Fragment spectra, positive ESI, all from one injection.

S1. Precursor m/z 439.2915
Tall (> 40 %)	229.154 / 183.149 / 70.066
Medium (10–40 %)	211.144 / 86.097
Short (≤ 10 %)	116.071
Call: Ion C22H39N4O5+, likely [M+H]+ of C22H38N4O5; structure open. Collision energy 35.
Possible structures for C22H38N4O5 [M+H]+ (probability): 4% CC(C)CC(N)C(=O)N1CCCC1C(=O)N1CCCC1C(=O)NC(CC(C)C)C(=O)O; 4% CCC(C)C(NC(=O)C1CCCN1C(=O)C1CCCN1C(=O)C(N)CC(C)C)C(=O)O (in silico); 3% CCC(C)C(N)C(=O)N1CCCC1C(=O)N1CCCC1C(=O)NC(C(=O)O)C(C)CC (in silico); 3% CCC(C)C(N)C(=O)N1CCCC1C(=O)N1CCCC1C(=O)NC(CC(C)C)C(=O)O (in silico); 86% something else
Peak assignments: m/z 229.154 C11H21N2O3+; m/z 211.144 C11H19N2O2+; m/z 183.149 C10H19N2O+; m/z 116.071 C5H10NO2+; m/z 86.097 C5H12N+; m/z 70.066 C4H8N+

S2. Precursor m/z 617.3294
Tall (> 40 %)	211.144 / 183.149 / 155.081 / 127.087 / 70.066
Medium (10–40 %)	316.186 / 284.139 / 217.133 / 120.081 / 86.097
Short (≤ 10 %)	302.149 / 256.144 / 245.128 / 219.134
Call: Ion C30H45N6O8+, likely [M+H]+ of C30H44N6O8; structure open. Class: Polypeptides. Collision energy 35.
Possible structures for C30H44N6O8 [M+H]+ (probability): 8% CC(C)CC(NC(=O)C1CCCN1C(=O)C(Cc1ccccc1)NC(=O)C1CCCN1C(=O)CN)C(=O)NC(CO)C(=O)O (in silico); 8% CCC(C)C(NC(=O)C1CCCN1C(=O)C(Cc1ccccc1)NC(=O)C1CCCN1C(=O)CN)C(=O)NC(CO)C(=O)O (in silico); 84% something else
Peak assignments: m/z 316.186 C14H26N3O5+; m/z 302.149 C16H20N3O3+; m/z 284.139 C16H18N3O2+; m/z 256.144 C15H18N3O+; m/z 245.128 C14H17N2O2+; m/z 219.134 C9H19N2O4+; m/z 217.133 C13H17N2O+; m/z 211.144 C11H19N2O2+; m/z 183.149 C10H19N2O+; m/z 155.081 C7H11N2O2+; m/z 127.087 C6H11N2O+; m/z 120.081 C8H10N+; m/z 86.097 C5H12N+; m/z 70.066 C4H8N+

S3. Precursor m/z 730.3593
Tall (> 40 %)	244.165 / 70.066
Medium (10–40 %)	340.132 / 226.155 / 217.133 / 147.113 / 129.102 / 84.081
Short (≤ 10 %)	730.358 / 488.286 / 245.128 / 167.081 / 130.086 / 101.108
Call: Ion C35H52N7O8S+, likely [M+H]+ of C35H51N7O8S; structure open. Collision energy 35.
Peak assignments: m/z 730.358 C35H52N7O8S+ (precursor); m/z 244.165 C11H22N3O3+; m/z 226.155 C11H20N3O2+; m/z 217.133 C13H17N2O+; m/z 167.081 C8H11N2O2+; m/z 147.113 C6H15N2O2+; m/z 130.086 C6H12NO2+; m/z 129.102 C6H13N2O+; m/z 84.081 C5H10N+; m/z 70.066 C4H8N+

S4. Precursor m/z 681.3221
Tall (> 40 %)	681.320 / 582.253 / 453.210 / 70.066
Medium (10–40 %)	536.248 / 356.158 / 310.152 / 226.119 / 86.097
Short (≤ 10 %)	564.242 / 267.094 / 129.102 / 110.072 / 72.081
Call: Ion C32H46N6NaO9+, likely [M+Na]+ of C32H46N6O9; structure open. Class: Carboxylic acids and derivatives. This ion alone may not settle the call. Collision energy 35.
Peak assignments: m/z 681.320 C32H46N6NaO9+ (precursor); m/z 582.253 C27H37N5NaO8+ (loss of C5H9NO); m/z 564.242 C27H35N5NaO7+; m/z 536.248 C26H35N5NaO6+; m/z 356.158 C17H23N3NaO4+; m/z 267.094 C7H15N4O7+; m/z 226.119 C10H16N3O3+; m/z 129.102 C6H13N2O+; m/z 110.072 C5H8N3+; m/z 86.097 C5H12N+; m/z 72.081 C4H10N+; m/z 70.066 C4H8N+

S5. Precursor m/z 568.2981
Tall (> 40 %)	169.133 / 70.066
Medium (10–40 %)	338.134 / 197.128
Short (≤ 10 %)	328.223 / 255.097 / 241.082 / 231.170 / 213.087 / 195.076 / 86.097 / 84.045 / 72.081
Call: Ion C26H42N5O9+, likely [M+H]+ of C26H41N5O9; structure open. Collision energy 35.
Possible structures for C26H41N5O9 [M+H]+ (probability): 12% CC(C)CC(NC(=O)C(NC(=O)C1CCCN1C(=O)C(CCC(=O)O)NC(=O)C1CCC(=O)N1)C(C)C)C(=O)O (in silico); 88% something else
Peak assignments: m/z 338.134 C15H20N3O6+; m/z 328.223 C16H30N3O4+; m/z 241.082 C10H13N2O5+; m/z 197.128 C10H17N2O2+; m/z 195.076 C9H11N2O3+; m/z 169.133 C9H17N2O+; m/z 84.045 C4H6NO+; m/z 72.081 C4H10N+; m/z 70.066 C4H8N+

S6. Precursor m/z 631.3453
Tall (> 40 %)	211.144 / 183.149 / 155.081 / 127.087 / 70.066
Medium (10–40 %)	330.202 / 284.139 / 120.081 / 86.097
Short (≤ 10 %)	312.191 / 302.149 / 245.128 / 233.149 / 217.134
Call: Ion C31H47N6O8+, likely [M+H]+ of C31H46N6O8; structure open. Collision energy 35.
Peak assignments: m/z 284.139 C16H18N3O2+; m/z 245.128 C14H17N2O2+; m/z 233.149 C10H21N2O4+; m/z 217.134 C13H17N2O+; m/z 211.144 C11H19N2O2+; m/z 183.149 C10H19N2O+; m/z 155.081 C7H11N2O2+; m/z 127.087 C6H11N2O+; m/z 120.081 C8H10N+; m/z 86.097 C5H12N+; m/z 70.066 C4H8N+

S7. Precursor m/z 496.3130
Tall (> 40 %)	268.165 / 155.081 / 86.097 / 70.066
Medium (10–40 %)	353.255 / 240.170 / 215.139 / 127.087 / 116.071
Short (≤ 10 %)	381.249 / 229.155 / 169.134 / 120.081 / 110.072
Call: Ion C24H42N5O6+, likely [M+H]+ of C24H41N5O6; structure open. Class: Polypeptides. Collision energy 35.
Peak assignments: m/z 381.249 C19H33N4O4+; m/z 353.255 C18H33N4O3+; m/z 268.165 C13H22N3O3+; m/z 240.170 C12H22N3O2+; m/z 229.155 C11H21N2O3+; m/z 215.139 C10H19N2O3+; m/z 155.081 C7H11N2O2+; m/z 127.087 C6H11N2O+; m/z 120.081 C8H10N+; m/z 116.071 C5H10NO2+; m/z 110.072 C5H8N3+; m/z 86.097 C5H12N+; m/z 70.066 C4H8N+

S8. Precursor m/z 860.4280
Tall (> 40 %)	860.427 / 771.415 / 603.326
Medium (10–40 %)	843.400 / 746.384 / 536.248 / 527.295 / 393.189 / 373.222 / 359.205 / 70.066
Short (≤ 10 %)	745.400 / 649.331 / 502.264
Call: Ion C41H59N9NaO10+, likely [M+Na]+ of C41H59N9O10; structure open. Collision energy 35.
Possible structures for C41H59N9O10 [M+Na]+ (probability): 22% CCC(C)C(NC(=O)C1CCCN1C(=O)CNC(=O)C1CCCN1C(=O)C(Cc1ccccc1)NC(=O)C1CCCN1)C(=O)N1CCCC1C(=O)NC(CC(N)=O)C(=O)O; 9% CC(C)CC(NC(=O)C1CCCN1C(=O)CNC(=O)C1CCCN1C(=O)C(Cc1ccccc1)NC(=O)C1CCCN1)C(=O)N1CCCC1C(=O)NC(CC(N)=O)C(=O)O (in silico); 69% something else
Peak assignments: m/z 860.427 C41H59N9NaO10+ (precursor); m/z 745.400 C37H54N8NaO7+; m/z 70.066 C4H8N+

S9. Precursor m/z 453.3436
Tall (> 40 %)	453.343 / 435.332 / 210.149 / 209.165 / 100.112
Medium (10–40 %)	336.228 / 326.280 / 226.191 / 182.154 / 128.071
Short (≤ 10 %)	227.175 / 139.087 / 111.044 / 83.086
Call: Ion formula C24H45N4O4+; adduct and structure open. Collision energy 35.
Peak assignments: m/z 453.343 C24H45N4O4+ (precursor); m/z 435.332 C24H43N4O3+ (loss of H2O); m/z 336.228 C18H30N3O3+; m/z 326.280 C18H36N3O2+; m/z 227.175 C12H23N2O2+; m/z 226.191 C12H24N3O+; m/z 210.149 C12H20NO2+; m/z 209.165 C12H21N2O+; m/z 182.154 C11H20NO+; m/z 139.087 C7H11N2O+; m/z 128.071 C6H10NO2+; m/z 111.044 C6H7O2+; m/z 100.112 C6H14N+; m/z 83.086 C6H11+

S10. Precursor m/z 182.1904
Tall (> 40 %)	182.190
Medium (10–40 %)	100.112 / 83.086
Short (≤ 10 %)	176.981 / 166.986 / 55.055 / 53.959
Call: Ion formula C12H24N+; adduct and structure open. Class: Organonitrogen compounds. Collision energy 35.
Peak assignments: m/z 182.190 C12H24N+ (precursor); m/z 100.112 C6H14N+ (loss of C6H10); m/z 83.086 C6H11+ (loss of C6H13N); m/z 55.055 C4H7+

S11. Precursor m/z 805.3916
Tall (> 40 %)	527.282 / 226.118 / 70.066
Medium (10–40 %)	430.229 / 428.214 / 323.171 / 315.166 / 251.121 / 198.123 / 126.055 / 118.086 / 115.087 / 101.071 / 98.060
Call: Ion C37H57N8O10S+, likely [M+H]+ of C37H56N8O10S; structure open. Collision energy 35.
Possible structures for C37H56N8O10S [M+H]+ (probability): 19% CSCCC(N)C(=O)NC(Cc1ccccc1)C(=O)N1CCCC1C(=O)N1CCCC1C(=O)NC(CCC(N)=O)C(=O)NC(CO)C(=O)NC(C(=O)O)C(C)C (in silico); 81% something else
Peak assignments: m/z 226.118 C10H16N3O3+; m/z 198.123 C9H16N3O2+; m/z 126.055 C6H8NO2+; m/z 118.086 C5H12NO2+; m/z 115.087 C5H11N2O+; m/z 101.071 C4H9N2O+; m/z 98.060 C5H8NO+; m/z 70.066 C4H8N+

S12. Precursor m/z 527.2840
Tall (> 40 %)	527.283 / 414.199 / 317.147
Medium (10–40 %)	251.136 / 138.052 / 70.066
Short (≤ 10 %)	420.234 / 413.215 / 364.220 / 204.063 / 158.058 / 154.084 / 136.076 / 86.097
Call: Ion C26H40N4NaO6+, likely [M+Na]+ of C26H40N4O6; structure open. Collision energy 35.
Possible structures for C26H40N4O6 [M+Na]+ (probability): 12% CCC(C)C(NC(=O)C1CCCN1C(=O)C(NC(=O)C(N)Cc1ccc(O)cc1)C(C)CC)C(=O)O; 3% CCC(C)C(NC(=O)C1CCCN1C(=O)C(CC(C)C)NC(=O)C(N)Cc1ccc(O)cc1)C(=O)O (in silico); 85% something else
Peak assignments: m/z 527.283 C26H40N4NaO6+ (precursor); m/z 414.199 C20H29N3NaO5+; m/z 204.063 C9H11NNaO3+; m/z 158.058 C8H9NNaO+; m/z 138.052 C5H9NNaO2+; m/z 86.097 C5H12N+; m/z 70.066 C4H8N+
